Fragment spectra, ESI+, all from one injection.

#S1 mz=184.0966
95.0493 8 C6H7O+
113.9637 5
124.0759 54 C7H10NO+
138.1277 6
139.0587 8
142.0865 9 C7H12NO2+
156.1018 5 C8H14NO2+
166.0865 99 C9H12NO2+
167.0538 9
184.0967 100 C9H14NO3+ (precursor)
Interpretation: The ion is C9H14NO3+. RT 36 s.

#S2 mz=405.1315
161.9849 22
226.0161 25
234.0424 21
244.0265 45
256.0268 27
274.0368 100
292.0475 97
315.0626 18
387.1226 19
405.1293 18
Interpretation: Not annotated. RT 41 s.

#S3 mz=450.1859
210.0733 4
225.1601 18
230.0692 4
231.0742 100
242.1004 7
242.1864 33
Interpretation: Unknown. RT 40 s.

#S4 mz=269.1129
115.0866 100 C5H11N2O+
116.0706 6 C5H10NO2+
133.0972 3
137.0233 30 C7H5O3+
251.1026 23 C12H15N2O4+
252.0865 3
269.1121 5 C12H17N2O5+ (precursor)
Interpretation: Ion C12H17N2O5+, likely [M+H]+ of C12H16N2O5; structure open. RT 32 s.
Chance of each structure for C12H16N2O5 [M+H]+: 16% NCCCC(NC(=O)c1cc(O)ccc1O)C(=O)O (in silico); 6% 5-amino-2-[(2,3-dihydroxybenzoyl)amino]pentanoic acid, NCCCC(NC(=O)c1cccc(O)c1O)C(=O)O (in silico); 78% something else

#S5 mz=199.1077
100.0758 24 C5H10NO+
121.0761 52 C7H9N2+
125.0710 9 C6H9N2O+
133.0761 10 C8H9N2+
135.0917 35 C8H11N2+
137.0710 9 C7H9N2O+
153.1023 10 C8H13N2O+
163.0867 100 C9H11N2O+
181.0972 77 C9H13N2O2+
199.1078 99 C9H15N2O3+ (precursor)
Interpretation: Ion C9H15N2O3+, likely [M+H]+ of C9H14N2O3; structure open. Likely class: Diazines. RT 32 s.
Chance of each structure for C9H14N2O3 [M+H]+: 26% 2-Methyl-3-(2',3',4'-trihydroxybutyl)pyrazine, Cc1nccnc1CC(O)C(O)CO; 22% 4-(6-methylpyrazin-2-yl)butane-1,2,3-triol, Cc1cncc(CC(O)C(O)CO)n1; 52% something else

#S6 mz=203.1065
105.0702 5 C8H9+
133.1015 6 C10H13+
161.0963 100 C11H13O+
175.1111 4
203.1066 13 C13H15O2+ (precursor)
Interpretation: The ion is C13H15O2+. RT 22 s.

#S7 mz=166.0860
95.0493 4
103.0543 3 C8H7+
120.0809 100 C8H10N+
131.0494 3 C9H7O+
138.0551 29
149.0712 5
166.0850 16 C9H12NO2+ (precursor)
Interpretation: Formula C9H11NO2, ion [M+H]+. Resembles Phenylalanine (NC(Cc1ccccc1)C(=O)O) but not peak for peak; possibly an isomer. (Organic acids and derivatives / Carboxylic acids and derivatives). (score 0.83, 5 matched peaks) Possibly an in-source product of S1. RT 37 s.

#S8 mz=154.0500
81.0336 4
109.0285 13 C6H5O2+
111.0441 22 C6H7O2+
137.0233 100 C7H5O3+
154.0499 67 C7H8NO3+ (precursor)
Interpretation: The ion is C7H8NO3+. Likely class: Benzene and substituted derivatives. RT 32 s.

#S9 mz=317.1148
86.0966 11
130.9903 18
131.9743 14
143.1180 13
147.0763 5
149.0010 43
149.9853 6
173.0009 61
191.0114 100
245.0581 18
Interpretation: Unassigned. RT 42 s.

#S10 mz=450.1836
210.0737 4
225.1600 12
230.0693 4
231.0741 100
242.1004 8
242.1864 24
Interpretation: No confident match or formula. RT 39 s.

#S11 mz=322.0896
150.0915 4
159.0055 14 C7H4NaO3+
169.0473 6 C6H10NaO4+
176.0320 100 C7H7NNaO3+
305.0627 21 C13H14NaO7+
322.0898 30 C13H17NNaO7+ (precursor)
Interpretation: Ion C13H17NNaO7+, likely [M+Na]+ of C13H17NO7; structure open. Likely class: Organooxygen compounds. This ion alone may not settle the call. RT 32 s.

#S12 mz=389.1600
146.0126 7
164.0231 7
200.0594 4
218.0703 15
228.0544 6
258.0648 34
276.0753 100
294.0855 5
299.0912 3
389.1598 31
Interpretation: Not annotated. RT 40 s.

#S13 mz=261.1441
86.0966 29 C5H12N+
89.1075 8 C4H13N2+
114.0914 14 C6H12NO+
128.1071 100 C7H14NO+
140.1069 8 C8H14NO+
146.0602 10 C9H8NO+
148.0605 13 C5H10NO4+
158.1178 11 C8H16NO2+
191.0817 9 C10H11N2O2+
231.1344 10 C10H19N2O4+
Interpretation: Ion C11H21N2O5+, likely [M+H]+ of C11H20N2O5; structure open. Likely class: Carboxylic acids and derivatives. RT 31 s.

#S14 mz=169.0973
96.0808 2
98.0602 11 C5H8NO+
109.0761 7 C6H9N2+
121.0762 11 C7H9N2+
123.0442 2 C7H7O2+
125.0711 6 C6H9N2O+
133.0761 4 C8H9N2+
141.1023 4 C7H13N2O+
151.0868 51 C8H11N2O+
169.0974 100 C8H13N2O2+ (precursor)
Interpretation: The ion is C8H13N2O2+. Likely class: Diazines. RT 36 s.

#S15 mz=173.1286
83.0857 18 C6H11+
86.0966 6 C5H12N+
110.0965 5 C7H12N+
111.0805 28 C7H11O+
128.1070 34 C7H14NO+
138.0914 14 C8H12NO+
139.0754 71
156.1021 100 C8H14NO2+
157.0860 7
173.1286 11 C8H17N2O2+ (precursor)
Interpretation: The ion is C8H17N2O2+. RT 38 s.

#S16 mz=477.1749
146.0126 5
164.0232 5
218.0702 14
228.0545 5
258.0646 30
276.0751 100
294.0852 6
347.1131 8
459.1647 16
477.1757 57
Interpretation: No annotation. RT 39 s.

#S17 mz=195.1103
89.0598 36
107.0702 2
125.0710 3 C6H9N2O+
133.0860 9
149.0123 2
151.0968 2
164.0233 1
195.1103 100 C8H16N2NaO2+ (precursor)
Interpretation: The ion is C8H16N2NaO2+. This ion alone may not settle the call. RT 38 s.

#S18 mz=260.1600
83.0606 7 C4H7N2+
84.0447 8 C4H6NO+
86.0967 76 C5H12N+
115.0501 6 C4H7N2O2+
132.1021 9 C6H14NO2+
143.1181 100 C7H15N2O+
171.1131 24 C8H15N2O2+
197.1288 15 C10H17N2O2+
242.1504 28 C11H20N3O3+
243.1341 10 C11H19N2O4+
Interpretation: Ion C11H22N3O4+, likely [M+H]+ of C11H21N3O4; structure open. Likely class: Carboxylic acids and derivatives. RT 37 s.
Chance of each structure for C11H21N3O4 [M+H]+: 13% Gln-Ile, CCC(C)C(NC(=O)C(N)CCC(N)=O)C(=O)O; 4% Gln-Leu, CC(C)CC(NC(=O)C(N)CCC(N)=O)C(=O)O; 83% something else

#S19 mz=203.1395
84.0810 72 C5H10N+
84.9599 51
86.0966 100 C5H12N+
100.0757 47 C5H10NO+
111.0442 30 C6H7O2+
128.0706 72 C6H10NO2+
130.0866 18 C6H12NO2+
151.0755 42
171.0630 47
186.1490 47
Interpretation: The ion is C9H19N2O3+. RT 30 s.

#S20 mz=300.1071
85.0286 46 C4H5O2+
111.0442 5 C6H7O2+
115.0366 4
129.0547 14 C6H9O3+
137.0234 25 C7H5O3+
154.0500 100 C7H8NO3+
300.1047 6 C13H18NO7+ (precursor)
Interpretation: Ion C13H18NO7+, likely [M+H]+ of C13H17NO7; structure open. Likely class: Organooxygen compounds. RT 33 s.

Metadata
Source: Amycolatopsis
Acquired on: Q-Exactive
Study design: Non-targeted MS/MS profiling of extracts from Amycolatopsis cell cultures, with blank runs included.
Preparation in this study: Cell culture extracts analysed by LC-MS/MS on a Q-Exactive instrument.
Method: Q-Exactive LC-MS/MS
Material: cell culture extract
Data set: Amycolatopsis Extracts
Repository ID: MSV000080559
